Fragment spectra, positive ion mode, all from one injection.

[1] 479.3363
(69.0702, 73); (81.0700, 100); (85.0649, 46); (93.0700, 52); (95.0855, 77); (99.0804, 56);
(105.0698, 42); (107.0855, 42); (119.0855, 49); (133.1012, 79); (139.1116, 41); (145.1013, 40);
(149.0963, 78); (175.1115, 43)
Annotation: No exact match. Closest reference: Ergosta-7,24(28)-dien-6-one, 2,3,14,20,22-pentahydroxy-, (2beta,3beta,5beta,22R)-, C=C(CC(O)C(C)(O)C1CCC2(O)C3=CC(=O)C4CC(O)C(O)CC4(C)C3CCC12C)C(C)C ([M+H]+ 477.3211), shifted by +2.0157 (+H2). (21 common, 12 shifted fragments) Formula C28H46O6, [M+H]+. The link is tentative. tR 5.0 min.
Fragment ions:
69.0702 C5H9+
81.0700 C6H9+
93.0700 C7H9+
95.0855 C7H11+
99.0804 C6H11O+
105.0698 C8H9+
107.0855 C8H11+
119.0855 C9H11+
133.1012 C10H13+
145.1013 C11H13+
149.0963 C10H13O+
175.1115 C12H15O+

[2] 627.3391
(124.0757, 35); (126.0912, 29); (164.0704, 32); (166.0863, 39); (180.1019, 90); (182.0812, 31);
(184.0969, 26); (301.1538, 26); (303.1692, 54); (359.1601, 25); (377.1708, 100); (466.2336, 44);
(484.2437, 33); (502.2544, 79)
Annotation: Likely formula C33H46N4O8 ([M+H]+, ion C33H47N4O8+). Class: Tetrapyrroles and derivatives. (p = 0.91). tR 4.0 min.
Fragment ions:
124.0757 C7H10NO+
126.0912 C7H12NO+
164.0704 C9H10NO2+
166.0863 C9H12NO2+
180.1019 C10H14NO2+
182.0812 C9H12NO3+
184.0969 C9H14NO3+
301.1538 C17H21N2O3+
303.1692 C17H23N2O3+
359.1601 C19H23N2O5+
377.1708 C19H25N2O6+
466.2336 C26H32N3O5+
484.2437 C26H34N3O6+
502.2544 C26H36N3O7+

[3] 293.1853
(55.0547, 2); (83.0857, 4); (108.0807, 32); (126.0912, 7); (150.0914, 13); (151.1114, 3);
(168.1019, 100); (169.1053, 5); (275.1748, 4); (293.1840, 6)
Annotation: The ion is C16H25N2O3+. (p = 0.98). tR 4.5 min.
Fragment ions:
83.0857 C6H11+
108.0807 C7H10N+
126.0912 C7H12NO+
150.0914 C9H12NO+
168.1019 C9H14NO2+
275.1748 C16H23N2O2+
293.1840 C16H25N2O3+ precursor

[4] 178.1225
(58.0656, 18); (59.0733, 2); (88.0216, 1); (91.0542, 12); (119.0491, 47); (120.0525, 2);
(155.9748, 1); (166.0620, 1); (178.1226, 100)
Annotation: The ion is C11H16NO+. (p = 1.00). tR 3.2 min.
Fragment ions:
58.0656 C3H8N+
91.0542 C7H7+
119.0491 C8H7O+
178.1226 C11H16NO+ precursor
Structure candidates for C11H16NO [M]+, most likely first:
(3-formylphenyl)methyl-trimethylazanium, C[N+](C)(C)Cc1cccc(C=O)c1 (0.34)
(2-formylphenyl)methyl-trimethylazanium, C[N+](C)(C)Cc1ccccc1C=O (0.27)
trimethyl(phenacyl)azanium, C[N+](C)(C)CC(=O)c1ccccc1 (0.16)
(4-formylphenyl)methyl-trimethylazanium, C[N+](C)(C)Cc1ccc(C=O)cc1 (0.04)
not listed (0.19)

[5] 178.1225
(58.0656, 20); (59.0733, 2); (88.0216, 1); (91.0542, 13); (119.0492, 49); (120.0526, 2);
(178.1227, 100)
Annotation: The ion is C11H16NO+. Class: Benzene and substituted derivatives. (p = 1.00). tR 4.7 min.
Fragment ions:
58.0656 C3H8N+
91.0542 C7H7+
119.0492 C8H7O+
178.1227 C11H16NO+ precursor
Structure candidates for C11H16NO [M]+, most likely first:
(3-formylphenyl)methyl-trimethylazanium, C[N+](C)(C)Cc1cccc(C=O)c1 (0.34)
(2-formylphenyl)methyl-trimethylazanium, C[N+](C)(C)Cc1ccccc1C=O (0.27)
trimethyl(phenacyl)azanium, C[N+](C)(C)CC(=O)c1ccccc1 (0.16)
(4-formylphenyl)methyl-trimethylazanium, C[N+](C)(C)Cc1ccc(C=O)cc1 (0.04)
not listed (0.19)

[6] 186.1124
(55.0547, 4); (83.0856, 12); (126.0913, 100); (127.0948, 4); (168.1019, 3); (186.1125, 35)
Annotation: The ion is C9H16NO3+. (p = 0.99). tR 2.6 min.
Fragment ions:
83.0856 C6H11+
126.0913 C7H12NO+
186.1125 C9H16NO3+ precursor

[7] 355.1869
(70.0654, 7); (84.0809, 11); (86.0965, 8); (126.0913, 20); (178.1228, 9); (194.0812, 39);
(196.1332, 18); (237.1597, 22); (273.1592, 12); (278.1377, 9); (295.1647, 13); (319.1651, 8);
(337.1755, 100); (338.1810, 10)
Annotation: Likely formula C17H26N2O6 ([M+H]+, ion C17H27N2O6+). (p = 0.91). tR 2.9 min.
Fragment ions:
70.0654 C4H8N+
84.0809 C5H10N+
86.0965 C5H12N+
126.0913 C7H12NO+
178.1228 C11H16NO+
194.0812 C10H12NO3+
196.1332 C11H18NO2+
237.1597 C13H21N2O2+
273.1592 C16H21N2O2+
278.1377 C15H20NO4+
295.1647 C15H23N2O4+
319.1651 C17H23N2O4+
337.1755 C17H25N2O5+

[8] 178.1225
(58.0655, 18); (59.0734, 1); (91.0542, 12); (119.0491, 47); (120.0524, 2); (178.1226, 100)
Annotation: The ion is C11H16NO+. (p = 1.00). tR 4.4 min.
Fragment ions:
58.0655 C3H8N+
91.0542 C7H7+
119.0491 C8H7O+
178.1226 C11H16NO+ precursor
Structure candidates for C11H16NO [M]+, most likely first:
(3-formylphenyl)methyl-trimethylazanium, C[N+](C)(C)Cc1cccc(C=O)c1 (0.34)
(2-formylphenyl)methyl-trimethylazanium, C[N+](C)(C)Cc1ccccc1C=O (0.27)
trimethyl(phenacyl)azanium, C[N+](C)(C)CC(=O)c1ccccc1 (0.16)
(4-formylphenyl)methyl-trimethylazanium, C[N+](C)(C)Cc1ccc(C=O)cc1 (0.04)
not listed (0.19)

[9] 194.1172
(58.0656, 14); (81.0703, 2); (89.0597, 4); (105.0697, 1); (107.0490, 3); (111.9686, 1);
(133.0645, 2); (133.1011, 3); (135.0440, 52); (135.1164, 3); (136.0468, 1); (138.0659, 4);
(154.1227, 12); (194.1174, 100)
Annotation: The ion is C11H16NO2+. (p = 1.00). tR 5.0 min.
Fragment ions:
58.0656 C3H8N+
107.0490 C7H7O+
133.0645 C9H9O+
133.1011 C10H13+
135.0440 C8H7O2+
135.1164 C10H15+
194.1174 C11H16NO2+ precursor
Structure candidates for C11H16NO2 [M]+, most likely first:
(4-carboxyphenyl)methyl-trimethylazanium, C[N+](C)(C)Cc1ccc(C(=O)O)cc1 (0.15)
not listed (0.85)

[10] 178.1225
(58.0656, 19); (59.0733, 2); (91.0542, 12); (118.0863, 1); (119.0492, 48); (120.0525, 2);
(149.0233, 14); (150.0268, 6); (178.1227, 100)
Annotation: The ion is C11H16NO+. (p = 1.00). tR 5.0 min.
Fragment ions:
58.0656 C3H8N+
91.0542 C7H7+
119.0492 C8H7O+
178.1227 C11H16NO+ precursor
Structure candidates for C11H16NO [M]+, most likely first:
(3-formylphenyl)methyl-trimethylazanium, C[N+](C)(C)Cc1cccc(C=O)c1 (0.34)
(2-formylphenyl)methyl-trimethylazanium, C[N+](C)(C)Cc1ccccc1C=O (0.27)
trimethyl(phenacyl)azanium, C[N+](C)(C)CC(=O)c1ccccc1 (0.16)
(4-formylphenyl)methyl-trimethylazanium, C[N+](C)(C)Cc1ccc(C=O)cc1 (0.04)
not listed (0.19)

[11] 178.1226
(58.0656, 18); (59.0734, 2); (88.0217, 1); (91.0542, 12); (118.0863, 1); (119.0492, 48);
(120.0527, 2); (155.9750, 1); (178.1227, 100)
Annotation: The ion is C11H16NO+. Class: Benzene and substituted derivatives. (p = 1.00). tR 2.6 min.
Fragment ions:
58.0656 C3H8N+
91.0542 C7H7+
119.0492 C8H7O+
178.1227 C11H16NO+ precursor
Structure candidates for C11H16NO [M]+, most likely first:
(3-formylphenyl)methyl-trimethylazanium, C[N+](C)(C)Cc1cccc(C=O)c1 (0.34)
(2-formylphenyl)methyl-trimethylazanium, C[N+](C)(C)Cc1ccccc1C=O (0.27)
trimethyl(phenacyl)azanium, C[N+](C)(C)CC(=O)c1ccccc1 (0.16)
(4-formylphenyl)methyl-trimethylazanium, C[N+](C)(C)Cc1ccc(C=O)cc1 (0.04)
not listed (0.19)

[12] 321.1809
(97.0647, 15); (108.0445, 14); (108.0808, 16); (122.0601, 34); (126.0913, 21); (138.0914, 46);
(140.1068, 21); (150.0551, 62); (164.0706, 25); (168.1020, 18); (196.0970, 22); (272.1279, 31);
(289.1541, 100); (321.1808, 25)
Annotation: Ion formula probably C17H25N2O4+. This ion alone may not settle the call. (p = 0.50). tR 4.0 min.
Fragment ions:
97.0647 C6H9O+
108.0445 C6H6NO+
108.0808 C7H10N+
122.0601 C7H8NO+
126.0913 C7H12NO+
138.0914 C8H12NO+
140.1068 C8H14NO+
150.0551 C8H8NO2+
164.0706 C9H10NO2+
168.1020 C9H14NO2+
196.0970 C10H14NO3+
272.1279 C16H18NO3+
289.1541 C16H21N2O3+
321.1808 C17H25N2O4+ precursor

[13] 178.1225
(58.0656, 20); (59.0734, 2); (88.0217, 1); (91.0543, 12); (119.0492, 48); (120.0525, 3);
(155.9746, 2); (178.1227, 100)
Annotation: The ion is C11H16NO+. (p = 1.00). tR 2.9 min.
Fragment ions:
58.0656 C3H8N+
91.0543 C7H7+
119.0492 C8H7O+
178.1227 C11H16NO+ precursor
Structure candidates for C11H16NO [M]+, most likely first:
(3-formylphenyl)methyl-trimethylazanium, C[N+](C)(C)Cc1cccc(C=O)c1 (0.34)
(2-formylphenyl)methyl-trimethylazanium, C[N+](C)(C)Cc1ccccc1C=O (0.27)
trimethyl(phenacyl)azanium, C[N+](C)(C)CC(=O)c1ccccc1 (0.16)
(4-formylphenyl)methyl-trimethylazanium, C[N+](C)(C)Cc1ccc(C=O)cc1 (0.04)
not listed (0.19)

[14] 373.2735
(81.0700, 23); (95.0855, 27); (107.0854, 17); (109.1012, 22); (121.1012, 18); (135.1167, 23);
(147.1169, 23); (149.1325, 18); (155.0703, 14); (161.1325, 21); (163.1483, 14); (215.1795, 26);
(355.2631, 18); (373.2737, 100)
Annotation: The ion is C24H37O3+. (p = 0.99). tR 5.0 min.
Fragment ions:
81.0700 C6H9+
95.0855 C7H11+
107.0854 C8H11+
109.1012 C8H13+
121.1012 C9H13+
135.1167 C10H15+
147.1169 C11H15+
149.1325 C11H17+
155.0703 C8H11O3+
161.1325 C12H17+
163.1483 C12H19+
215.1795 C16H23+
355.2631 C24H35O2+
373.2737 C24H37O3+ precursor

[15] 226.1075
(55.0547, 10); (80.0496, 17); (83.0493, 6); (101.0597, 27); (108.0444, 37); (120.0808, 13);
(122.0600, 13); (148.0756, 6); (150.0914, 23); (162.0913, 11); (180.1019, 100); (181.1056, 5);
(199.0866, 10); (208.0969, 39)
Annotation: Likely formula C11H15NO4 ([M+H]+, ion C11H16NO4+). (p = 0.99). tR 2.6 min.
Fragment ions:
55.0547 C4H7+
80.0496 C5H6N+
83.0493 C5H7O+
101.0597 C5H9O2+
108.0444 C6H6NO+
120.0808 C8H10N+
122.0600 C7H8NO+
148.0756 C9H10NO+
150.0914 C9H12NO+
162.0913 C10H12NO+
180.1019 C10H14NO2+
208.0969 C11H14NO3+
Structure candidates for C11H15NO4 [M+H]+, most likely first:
5-[2-formyl-5-(hydroxymethyl)pyrrol-1-yl]pentanoic acid, O=Cc1ccc(CO)n1CCCCC(=O)O (in silico) (0.11)
not listed (0.89)

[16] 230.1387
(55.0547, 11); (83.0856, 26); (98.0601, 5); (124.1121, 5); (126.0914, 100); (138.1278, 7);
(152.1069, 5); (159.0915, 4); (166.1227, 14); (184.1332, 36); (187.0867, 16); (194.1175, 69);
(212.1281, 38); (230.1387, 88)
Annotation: Likely formula C11H19NO4 ([M+H]+, ion C11H20NO4+). (p = 0.84). tR 3.0 min.
Fragment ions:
55.0547 C4H7+
83.0856 C6H11+
98.0601 C5H8NO+
124.1121 C8H14N+
126.0914 C7H12NO+
138.1278 C9H16N+
152.1069 C9H14NO+
166.1227 C10H16NO+
184.1332 C10H18NO2+
194.1175 C11H16NO2+
212.1281 C11H18NO3+
230.1387 C11H20NO4+ precursor

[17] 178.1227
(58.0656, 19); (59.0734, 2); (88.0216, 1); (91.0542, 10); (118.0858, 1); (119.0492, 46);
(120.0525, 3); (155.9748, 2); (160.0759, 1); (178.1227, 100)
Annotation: The ion is C11H16NO+. (p = 1.00). tR 2.4 min.
Fragment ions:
58.0656 C3H8N+
91.0542 C7H7+
119.0492 C8H7O+
178.1227 C11H16NO+ precursor
Structure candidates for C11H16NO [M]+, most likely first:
(3-formylphenyl)methyl-trimethylazanium, C[N+](C)(C)Cc1cccc(C=O)c1 (0.34)
(2-formylphenyl)methyl-trimethylazanium, C[N+](C)(C)Cc1ccccc1C=O (0.27)
trimethyl(phenacyl)azanium, C[N+](C)(C)CC(=O)c1ccccc1 (0.16)
(4-formylphenyl)methyl-trimethylazanium, C[N+](C)(C)Cc1ccc(C=O)cc1 (0.04)
not listed (0.19)

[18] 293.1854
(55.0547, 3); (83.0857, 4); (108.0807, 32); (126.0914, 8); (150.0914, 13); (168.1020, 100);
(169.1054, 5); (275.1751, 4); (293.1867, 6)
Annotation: The ion is C16H25N2O3+. (p = 0.98). tR 4.3 min.
Fragment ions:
83.0857 C6H11+
108.0807 C7H10N+
126.0914 C7H12NO+
150.0914 C9H12NO+
168.1020 C9H14NO2+
275.1751 C16H23N2O2+
293.1867 C16H25N2O3+ precursor

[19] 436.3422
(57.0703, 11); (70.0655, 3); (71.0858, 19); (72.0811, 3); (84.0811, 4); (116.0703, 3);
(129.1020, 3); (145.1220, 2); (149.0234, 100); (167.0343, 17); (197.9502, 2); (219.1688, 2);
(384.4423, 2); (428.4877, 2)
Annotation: Likely formula C26H42O4 ([M+NH4]+, ion C26H46NO4+). (p = 0.98). tR 1.8 min.
Fragment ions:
57.0703 C4H9+
71.0858 C5H11+
149.0234 C8H5O3+
167.0343 C8H7O4+

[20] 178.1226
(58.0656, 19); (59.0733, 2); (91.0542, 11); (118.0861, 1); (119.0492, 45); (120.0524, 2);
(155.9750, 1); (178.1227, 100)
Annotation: The ion is C11H16NO+. (p = 1.00). tR 2.0 min.
Fragment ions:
58.0656 C3H8N+
91.0542 C7H7+
119.0492 C8H7O+
178.1227 C11H16NO+ precursor
Structure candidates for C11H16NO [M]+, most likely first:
(3-formylphenyl)methyl-trimethylazanium, C[N+](C)(C)Cc1cccc(C=O)c1 (0.18)
(2-formylphenyl)methyl-trimethylazanium, C[N+](C)(C)Cc1ccccc1C=O (0.18)
trimethyl(phenacyl)azanium, C[N+](C)(C)CC(=O)c1ccccc1 (0.16)
(4-formylphenyl)methyl-trimethylazanium, C[N+](C)(C)Cc1ccc(C=O)cc1 (0.04)
not listed (0.44)

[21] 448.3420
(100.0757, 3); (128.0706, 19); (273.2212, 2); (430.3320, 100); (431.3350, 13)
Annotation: The ion is C27H46NO4+. (p = 1.00). tR 4.0 min.
Fragment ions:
128.0706 C6H10NO2+
430.3320 C27H44NO3+

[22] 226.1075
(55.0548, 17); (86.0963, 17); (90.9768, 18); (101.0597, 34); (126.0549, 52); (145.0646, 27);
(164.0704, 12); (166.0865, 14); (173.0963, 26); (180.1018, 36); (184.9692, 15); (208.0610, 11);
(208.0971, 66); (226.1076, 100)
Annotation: Likely formula C11H15NO4 ([M+H]+, ion C11H16NO4+). (p = 0.93). tR 1.8 min.
Fragment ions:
55.0548 C4H7+
86.0963 C5H12N+
101.0597 C5H9O2+
126.0549 C6H8NO2+
145.0646 C10H9O+
164.0704 C9H10NO2+
166.0865 C9H12NO2+
180.1018 C10H14NO2+
208.0971 C11H14NO3+
226.1076 C11H16NO4+ precursor
Structure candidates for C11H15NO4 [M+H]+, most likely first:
5-(3,4-dimethyl-2,5-dioxopyrrol-1-yl)pentanoic acid, CC1=C(C)C(=O)N(CCCCC(=O)O)C1=O (0.14)
Cc1cc(O)cc(=O)n1CCCCC(=O)O (in silico) (0.09)
5-(3-hydroxy-2-methyl-4-oxo-1-pyridinyl)pentanoic acid, Cc1c(O)c(=O)ccn1CCCCC(=O)O (0.03)
not listed (0.74)

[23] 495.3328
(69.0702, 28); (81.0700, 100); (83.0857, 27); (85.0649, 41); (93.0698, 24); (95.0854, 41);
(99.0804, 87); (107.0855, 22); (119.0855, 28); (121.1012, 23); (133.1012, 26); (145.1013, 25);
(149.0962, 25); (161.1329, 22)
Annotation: The ion is C28H47O7+. (p = 0.99). tR 4.7 min.
Fragment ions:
69.0702 C5H9+
81.0700 C6H9+
83.0857 C6H11+
85.0649 C5H9O+
93.0698 C7H9+
95.0854 C7H11+
99.0804 C6H11O+
107.0855 C8H11+
119.0855 C9H11+
121.1012 C9H13+
133.1012 C10H13+
145.1013 C11H13+
149.0962 C10H13O+
161.1329 C12H17+
Structure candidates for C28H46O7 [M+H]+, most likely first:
Pladienolide A, CCC(O)C(C)C1OC1CC(C)C=CC=C(C)C1OC(=O)CC(O)CCC(C)(O)C(O)C=CC1C (0.10)
CCC(O)C(C)C1OC1CC(C)C=CC=CC1OC(=O)C(C)C(O)CCC(C)(O)C(O)C=CC1C (0.07)
CCC(O)C(C)C1OC1CC(C)(O)C=CC=C(C)C1OC(=O)CC(O)CCC(C)(O)CC=CC1C (0.04)
CCC(O)C(C)C1OC1CC(C)C=CC=C(C)C1OC(=O)CC(O)CCC(C)(O)CCC(=O)C1C (0.03)
not listed (0.76)

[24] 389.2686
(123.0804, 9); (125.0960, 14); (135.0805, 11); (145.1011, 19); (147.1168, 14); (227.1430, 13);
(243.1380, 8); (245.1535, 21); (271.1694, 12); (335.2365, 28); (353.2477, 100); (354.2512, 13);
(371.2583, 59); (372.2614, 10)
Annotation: The ion is C24H37O4+. (p = 1.00). tR 4.8 min.
Fragment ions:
123.0804 C8H11O+
125.0960 C8H13O+
135.0805 C9H11O+
145.1011 C11H13+
147.1168 C11H15+
227.1430 C16H19O+
243.1380 C16H19O2+
245.1535 C16H21O2+
271.1694 C18H23O2+
335.2365 C24H31O+
353.2477 C24H33O2+
371.2583 C24H35O3+

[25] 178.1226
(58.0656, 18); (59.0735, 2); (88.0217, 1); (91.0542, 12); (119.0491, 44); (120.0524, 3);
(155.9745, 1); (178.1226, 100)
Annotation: The ion is C11H16NO+. (p = 1.00). tR 4.2 min.
Fragment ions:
58.0656 C3H8N+
91.0542 C7H7+
119.0491 C8H7O+
178.1226 C11H16NO+ precursor
Structure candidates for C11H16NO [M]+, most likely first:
(3-formylphenyl)methyl-trimethylazanium, C[N+](C)(C)Cc1cccc(C=O)c1 (0.34)
(2-formylphenyl)methyl-trimethylazanium, C[N+](C)(C)Cc1ccccc1C=O (0.27)
trimethyl(phenacyl)azanium, C[N+](C)(C)CC(=O)c1ccccc1 (0.16)
(4-formylphenyl)methyl-trimethylazanium, C[N+](C)(C)Cc1ccc(C=O)cc1 (0.04)
not listed (0.19)

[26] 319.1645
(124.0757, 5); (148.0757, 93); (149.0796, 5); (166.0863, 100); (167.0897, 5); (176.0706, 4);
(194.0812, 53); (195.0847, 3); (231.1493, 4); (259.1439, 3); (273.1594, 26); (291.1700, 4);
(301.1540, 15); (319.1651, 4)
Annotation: Likely formula C17H22N2O4 ([M+H]+, ion C17H23N2O4+). (p = 0.96). tR 3.5 min.
Fragment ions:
124.0757 C7H10NO+
148.0757 C9H10NO+
166.0863 C9H12NO2+
194.0812 C10H12NO3+
231.1493 C14H19N2O+
273.1594 C16H21N2O2+
301.1540 C17H21N2O3+
319.1651 C17H23N2O4+ precursor

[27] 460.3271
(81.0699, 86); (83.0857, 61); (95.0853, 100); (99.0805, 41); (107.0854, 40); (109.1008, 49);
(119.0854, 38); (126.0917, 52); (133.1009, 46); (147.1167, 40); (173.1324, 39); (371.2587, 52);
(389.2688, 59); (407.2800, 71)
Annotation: The ion is C24H46NO7+. (p = 0.92). tR 4.9 min.
Fragment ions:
81.0699 C6H9+
83.0857 C6H11+
95.0853 C7H11+
99.0805 C6H11O+
107.0854 C8H11+
109.1008 C8H13+
119.0854 C9H11+
133.1009 C10H13+
147.1167 C11H15+
173.1324 C13H17+
371.2587 C24H35O3+
389.2688 C24H37O4+
407.2800 C24H39O5+

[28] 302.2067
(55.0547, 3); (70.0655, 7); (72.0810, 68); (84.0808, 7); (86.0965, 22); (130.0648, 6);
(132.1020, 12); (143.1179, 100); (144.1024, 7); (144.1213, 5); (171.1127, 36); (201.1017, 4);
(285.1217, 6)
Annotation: Likely formula C14H27N3O4 ([M+H]+, ion C14H28N3O4+). (p = 0.98). tR 1.9 min.
Fragment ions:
70.0655 C4H8N+
72.0810 C4H10N+
84.0808 C5H10N+
86.0965 C5H12N+
130.0648 C9H8N+
132.1020 C6H14NO2+
143.1179 C7H15N2O+
144.1024 C7H14NO2+
171.1127 C8H15N2O2+
Structure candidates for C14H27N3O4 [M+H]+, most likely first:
Ala-Val-Ile, CCC(C)C(NC(=O)C(NC(=O)C(C)N)C(C)C)C(=O)O (0.18)
Ala-Val-Leu, CC(C)CC(NC(=O)C(NC(=O)C(C)N)C(C)C)C(=O)O (0.12)
not listed (0.70)

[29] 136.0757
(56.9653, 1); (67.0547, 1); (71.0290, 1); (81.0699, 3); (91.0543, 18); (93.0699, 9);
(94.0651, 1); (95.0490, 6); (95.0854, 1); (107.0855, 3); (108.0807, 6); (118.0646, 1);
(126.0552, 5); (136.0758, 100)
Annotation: The ion is C8H10NO+. (p = 1.00). tR 2.8 min.
Fragment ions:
67.0547 C5H7+
81.0699 C6H9+
91.0543 C7H7+
93.0699 C7H9+
94.0651 C6H8N+
95.0490 C6H7O+
108.0807 C7H10N+
118.0646 C8H8N+
136.0758 C8H10NO+ precursor

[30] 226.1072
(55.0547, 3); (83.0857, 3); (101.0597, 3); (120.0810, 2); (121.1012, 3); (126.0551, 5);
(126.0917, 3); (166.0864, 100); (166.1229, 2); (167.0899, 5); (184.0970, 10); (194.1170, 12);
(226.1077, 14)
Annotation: The ion is C11H16NO4+. (p = 1.00). tR 2.8 min.
Fragment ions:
126.0551 C6H8NO2+
166.0864 C9H12NO2+
184.0970 C9H14NO3+
226.1077 C11H16NO4+ precursor

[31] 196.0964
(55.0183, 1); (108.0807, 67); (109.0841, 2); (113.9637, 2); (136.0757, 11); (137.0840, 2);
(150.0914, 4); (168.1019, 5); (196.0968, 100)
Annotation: The ion is C10H14NO3+. (p = 1.00). tR 3.1 min.
Fragment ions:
108.0807 C7H10N+
136.0757 C8H10NO+
150.0914 C9H12NO+
168.1019 C9H14NO2+
196.0968 C10H14NO3+ precursor

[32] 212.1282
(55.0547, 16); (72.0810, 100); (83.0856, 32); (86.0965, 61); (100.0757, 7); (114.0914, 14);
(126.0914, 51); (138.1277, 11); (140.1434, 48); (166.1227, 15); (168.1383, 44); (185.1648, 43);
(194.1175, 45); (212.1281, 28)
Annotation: The ion is C11H18NO3+. (p = 0.99). tR 3.0 min.
Fragment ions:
55.0547 C4H7+
72.0810 C4H10N+
83.0856 C6H11+
86.0965 C5H12N+
100.0757 C5H10NO+
114.0914 C6H12NO+
126.0914 C7H12NO+
138.1277 C9H16N+
140.1434 C9H18N+
166.1227 C10H16NO+
168.1383 C10H18NO+
194.1175 C11H16NO2+
212.1281 C11H18NO3+ precursor

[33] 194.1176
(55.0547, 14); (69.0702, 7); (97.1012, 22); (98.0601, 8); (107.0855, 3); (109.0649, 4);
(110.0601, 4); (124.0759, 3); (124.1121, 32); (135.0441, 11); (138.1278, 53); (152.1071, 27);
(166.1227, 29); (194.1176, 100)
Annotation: The ion is C11H16NO2+. (p = 0.92). tR 2.8 min.
Fragment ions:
55.0547 C4H7+
69.0702 C5H9+
97.1012 C7H13+
98.0601 C5H8NO+
107.0855 C8H11+
109.0649 C7H9O+
110.0601 C6H8NO+
124.0759 C7H10NO+
124.1121 C8H14N+
135.0441 C8H7O2+
138.1278 C9H16N+
152.1071 C9H14NO+
166.1227 C10H16NO+
194.1176 C11H16NO2+ precursor

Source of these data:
Organism or sample type: Homo sapiens
Instrument: Q Exactive
Treatment: stored dry (no buffer)
Method: C18 RP UHPLC positive, Q Exactive
Material: stool
Project: Neurogerm Core buffer-stored samples.
Tags: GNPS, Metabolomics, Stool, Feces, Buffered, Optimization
